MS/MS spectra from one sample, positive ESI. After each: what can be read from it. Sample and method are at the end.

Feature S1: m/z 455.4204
> 70.0648 → 999 C4H8N+
> 437.4100 → 917 C27H53N2O2+ (H2O lost)
> 196.1694 → 478 C12H22NO+
> 455.4205 → 433 C27H55N2O3+ (precursor)
> 184.1701 → 303 C11H22NO+
> 294.2798 → 300 C19H36NO+ (C8H19NO2 lost)
> 438.4134 → 250
> 213.1968 → 145 C12H25N2O+
> 311.3063 → 126 C19H39N2O+ (C8H16O2 lost)
> 282.2796 → 78 C18H36NO+ (C9H19NO2 lost)
> 295.2827 → 77
> 88.0754 → 75 C4H10NO+
> 71.0671 → 47
> 127.1119 → 44 C8H15O+
> 197.1736 → 43
> 329.3149 → 40
> 214.1799 → 37
> 109.1016 → 37
> 95.0849 → 37
> 81.0698 → 32
-> C27H55N2O3+; most likely C27H54N2O3 as [M+H]+. No structure assigned. Class: Fatty Acyls. Elutes at 927 s.

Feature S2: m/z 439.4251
> 198.1848 → 999 C12H24NO+
> 439.4248 → 897 C27H55N2O2+ (precursor)
> 296.2943 → 618 C19H38NO+ (C8H17NO lost)
> 72.0803 → 497 C4H10N+
> 215.2115 → 328 C12H27N2O+
> 313.3206 → 191 C19H41N2O+ (C8H14O lost)
> 127.1116 → 184 C8H15O+
> 199.1881 → 112
> 297.2987 → 112
> 95.0855 → 50 C7H11+
> 89.1081 → 43 C4H13N2+
> 225.2211 → 42 C15H29O+
> 144.1374 → 40
> 109.1017 → 37
> 242.2462 → 36
-> C27H55N2O2+; most likely C27H54N2O2 as [M+H]+. No structure assigned. Class: Fatty Acyls. Elutes at 979 s.
Chance of each structure for C27H54N2O2 [M+H]+: CCCCCCCCCCCCCCC(=O)NCCCCNC(=O)CCCCCCC (in silico) 0.14 | other 0.86

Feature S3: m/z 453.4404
> 86.0962 → 999 C5H12N+
> 453.4409 → 824 C28H57N2O2+ (precursor)
> 229.2274 → 380 C13H29N2O+
> 212.2010 → 271 C13H26NO+
> 327.3370 → 185 C20H43N2O+ (C8H14O lost)
> 310.3104 → 160 C20H40NO+ (C8H17NO lost)
> 103.1229 → 115 C5H15N2+
> 127.1114 → 103 C8H15O+
> 230.2309 → 58
> 87.0996 → 45
> 213.2045 → 41
> 225.2206 → 40
> 328.3409 → 39
-> C28H57N2O2+; most likely C28H56N2O2 as [M+H]+. No structure assigned. Class: Fatty Acyls. Elutes at 1000 s.
Chance of each structure for C28H56N2O2 [M+H]+: CCCCCCCCCCCCCCC(=O)NCCCCCNC(=O)CCCCCCC (in silico) 0.15 | other 0.85

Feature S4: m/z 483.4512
> 70.0647 → 999 C4H8N+
> 465.4420 → 769 C29H57N2O2+ (H2O lost)
> 224.2011 → 446 C14H26NO+
> 483.4530 → 445 C29H59N2O3+ (precursor)
> 294.2793 → 330 C19H36NO+ (C10H23NO2 lost)
> 212.2011 → 267 C13H26NO+
> 466.4438 → 250
> 241.2287 → 94
> 88.0763 → 89 C4H10NO+
> 282.2792 → 83 C18H36NO+
> 311.3060 → 72 C19H39N2O+ (C10H20O2 lost)
> 95.0854 → 66 C7H11+
> 213.2039 → 64
> 225.2050 → 51
> 71.0690 → 48
> 295.2822 → 46
> 81.0701 → 42 C6H9+
> 85.1006 → 41 C6H13+
-> C29H59N2O3+; most likely C29H58N2O3 as [M+H]+. No structure assigned. Class: Fatty Acyls. Elutes at 1005 s.

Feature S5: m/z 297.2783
> 261.2574 → 999 C19H33+ (2 H2O lost)
> 279.2683 → 926 C19H35O+ (H2O lost)
> 83.0853 → 464 C6H11+
> 97.1010 → 453 C7H13+
> 95.0856 → 439 C7H11+
> 149.1324 → 416 C11H17+ (C8H20O2 lost)
> 135.1167 → 410 C10H15+ (C9H22O2 lost)
> 107.0857 → 404 C8H11+ (C11H26O2 lost)
> 153.1273 → 399 C10H17O+ (C9H20O lost)
> 85.1011 → 378 C6H13+
> 139.1118 → 369 C9H15O+ (C10H22O lost)
> 163.1484 → 355 C12H19+ (C7H18O2 lost)
> 93.0698 → 353 C7H9+
> 167.1431 → 340 C11H19O+ (C8H18O lost)
> 81.0692 → 322 C6H9+
> 97.0647 → 313 C6H9O+
> 177.1641 → 298
> 121.1009 → 298 C9H13+ (C10H24O2 lost)
> 109.1010 → 288 C8H13+ (C11H24O2 lost)
> 125.0960 → 274 C8H13O+ (C11H24O lost)
> 262.2611 → 272
> 179.1282 → 255
-> Composition C19H37O2+; not identified further. Elutes at 1021 s.

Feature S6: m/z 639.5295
> 115.0864 → 999 C5H11N2O+
> 639.5294 → 846 C37H71N2O6+ (precursor)
> 116.0704 → 220 C5H10NO2+
> 70.0651 → 206 C4H8N+
> 116.0895 → 75
> 133.0973 → 73 C5H13N2O2+
> 352.2875 → 66
> 323.2692 → 58 C19H35N2O2+
> 324.2542 → 55 C19H34NO3+
> 159.0774 → 53
> 305.2592 → 41 C19H33N2O+
> 341.2789 → 34
> 209.1919 → 34
-> C37H71N2O6+; most likely C37H70N2O6 as [M+H]+. No structure assigned. Class: Carboxylic acids and derivatives. Elutes at 1041 s.

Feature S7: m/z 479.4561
> 479.4569 → 999 C30H59N2O2+ (precursor)
> 198.1853 → 838 C12H24NO+
> 336.3266 → 383 C22H42NO+ (C8H17NO lost)
> 72.0804 → 364 C4H10N+
> 215.2119 → 343 C12H27N2O+
> 353.3531 → 147 C22H45N2O+ (C8H14O lost)
> 127.1116 → 128 C8H15O+
> 337.3292 → 90
> 199.1894 → 82
> 354.3574 → 38
> 216.2156 → 34
> 95.0856 → 29
> 109.1003 → 26
> 89.1072 → 25
-> Composition C30H59N2O2+; not identified further. Elutes at 1045 s.

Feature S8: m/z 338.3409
> 338.3415 → 999 C22H44NO+ (precursor)
> 321.3148 → 175 C22H41O+ (NH3 lost)
> 83.0855 → 138 C6H11+
> 97.1011 → 126 C7H13+
> 303.3050 → 79 C22H39+ (H2O + NH3 lost)
> 95.0853 → 78 C7H11+
> 69.0696 → 69 C5H9+
> 100.0757 → 67 C5H10NO+
> 114.0912 → 63 C6H12NO+
> 81.0694 → 59 C6H9+
> 97.0649 → 57 C6H9O+
> 121.1011 → 54 C9H13+
> 93.0697 → 52 C7H9+
> 135.1171 → 50 C10H15+
> 107.0854 → 49 C8H11+
> 109.1011 → 49 C8H13+
> 111.1168 → 42 C8H15+
> 111.0803 → 42 C7H11O+
> 86.0599 → 40 C4H8NO+
> 322.3181 → 38
> 149.1322 → 32 C11H17+ (C11H27NO lost)
> 128.1066 → 29 C7H14NO+
-> C22H44NO+; most likely C22H43NO as [M+H]+. No structure assigned. Class: Fatty Acyls. Elutes at 1068 s.

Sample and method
Source: Burkholderia
Acquired on: impact
Preparation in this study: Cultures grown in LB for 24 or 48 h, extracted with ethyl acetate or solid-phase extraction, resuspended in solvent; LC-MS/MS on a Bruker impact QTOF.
Sample: extract: ethyl acetate; medium: LB; strain: Burkholderia cenocepacia K56-2
Data set: Burkholderia trimethoprim LB
Accession: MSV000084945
